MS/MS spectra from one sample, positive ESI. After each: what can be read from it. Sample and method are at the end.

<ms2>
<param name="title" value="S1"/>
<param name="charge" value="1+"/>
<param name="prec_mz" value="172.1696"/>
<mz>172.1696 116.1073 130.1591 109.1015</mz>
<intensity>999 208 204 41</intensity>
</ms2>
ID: Ion C10H22NO+, likely [M+H]+ of C10H21NO; structure open. It comes off at 8.5 min.
Ranked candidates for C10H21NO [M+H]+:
0.14 N,N-Dibutylacetamide, CCCCN(CCCC)C(C)=O
0.86 something else

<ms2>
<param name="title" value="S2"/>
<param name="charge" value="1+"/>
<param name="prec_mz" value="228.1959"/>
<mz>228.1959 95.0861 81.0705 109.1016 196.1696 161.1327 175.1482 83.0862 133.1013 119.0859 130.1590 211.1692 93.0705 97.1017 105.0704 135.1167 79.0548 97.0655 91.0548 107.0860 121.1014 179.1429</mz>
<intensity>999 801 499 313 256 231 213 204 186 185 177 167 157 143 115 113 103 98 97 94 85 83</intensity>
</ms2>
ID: Ion formula C13H26NO2+; adduct and structure open. It comes off at 8.5 min.

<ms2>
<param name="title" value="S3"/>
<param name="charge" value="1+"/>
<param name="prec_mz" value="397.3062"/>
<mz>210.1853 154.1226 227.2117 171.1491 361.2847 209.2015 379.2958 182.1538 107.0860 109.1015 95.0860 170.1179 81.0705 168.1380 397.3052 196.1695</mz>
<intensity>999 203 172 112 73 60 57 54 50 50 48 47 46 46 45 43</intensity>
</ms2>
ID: Ion formula C22H41N2O4+; adduct and structure open. It comes off at 8.5 min.

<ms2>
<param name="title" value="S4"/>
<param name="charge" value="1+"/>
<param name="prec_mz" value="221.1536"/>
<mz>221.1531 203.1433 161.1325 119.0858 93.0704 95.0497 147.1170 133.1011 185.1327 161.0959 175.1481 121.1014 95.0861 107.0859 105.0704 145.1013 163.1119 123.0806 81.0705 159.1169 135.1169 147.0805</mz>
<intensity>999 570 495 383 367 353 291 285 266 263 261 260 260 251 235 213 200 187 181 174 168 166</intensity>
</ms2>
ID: Ion formula C14H21O2+; adduct and structure open. It comes off at 8.5 min.

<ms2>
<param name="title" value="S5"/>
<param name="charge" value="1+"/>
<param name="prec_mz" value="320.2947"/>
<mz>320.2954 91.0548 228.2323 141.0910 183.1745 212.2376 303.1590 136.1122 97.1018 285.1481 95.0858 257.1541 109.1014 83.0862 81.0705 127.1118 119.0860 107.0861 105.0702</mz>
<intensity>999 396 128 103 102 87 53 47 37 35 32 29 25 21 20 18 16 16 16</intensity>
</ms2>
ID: Ion formula C21H38NO+; adduct and structure open. Class: Benzene and substituted derivatives. It comes off at 8.5 min.

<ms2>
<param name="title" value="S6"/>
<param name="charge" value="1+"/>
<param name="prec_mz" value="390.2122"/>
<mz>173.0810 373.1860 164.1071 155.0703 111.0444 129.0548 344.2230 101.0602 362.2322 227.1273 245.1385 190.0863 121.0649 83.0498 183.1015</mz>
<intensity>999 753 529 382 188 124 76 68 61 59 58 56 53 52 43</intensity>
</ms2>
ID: Ion formula C18H32NO8+; adduct and structure open. It comes off at 8.5 min.

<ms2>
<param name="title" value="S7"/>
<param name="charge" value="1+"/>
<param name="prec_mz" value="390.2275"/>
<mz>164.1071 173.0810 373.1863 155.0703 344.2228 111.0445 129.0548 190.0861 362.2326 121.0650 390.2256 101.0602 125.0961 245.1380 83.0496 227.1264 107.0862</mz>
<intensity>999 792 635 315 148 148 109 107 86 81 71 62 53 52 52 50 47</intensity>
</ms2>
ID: Ion formula C22H32NO5+; adduct and structure open. It comes off at 8.5 min.

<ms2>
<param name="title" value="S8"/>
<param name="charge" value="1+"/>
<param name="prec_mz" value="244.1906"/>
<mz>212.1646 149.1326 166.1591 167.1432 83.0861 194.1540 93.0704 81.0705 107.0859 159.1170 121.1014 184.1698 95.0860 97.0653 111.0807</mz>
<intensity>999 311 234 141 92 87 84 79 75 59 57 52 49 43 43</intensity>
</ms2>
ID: Ion C13H26NO3+, likely [M+H]+ of C13H25NO3; structure open. Class: Fatty Acyls. It comes off at 8.5 min.

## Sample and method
Source given for the study: environmental samples
Acquired on: Q Exactive
Study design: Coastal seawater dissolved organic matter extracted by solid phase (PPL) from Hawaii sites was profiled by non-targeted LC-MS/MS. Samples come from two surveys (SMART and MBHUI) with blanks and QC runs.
Preparation in this study: Seawater dissolved organic matter extracted on PPL solid-phase cartridges; analysed by LC-MS/MS on a Q Exactive.
Run details: setting: coastal survey (MBHUI); material: seawater dissolved organic matter (PPL extract); extract: PPL solid phase extraction
Study: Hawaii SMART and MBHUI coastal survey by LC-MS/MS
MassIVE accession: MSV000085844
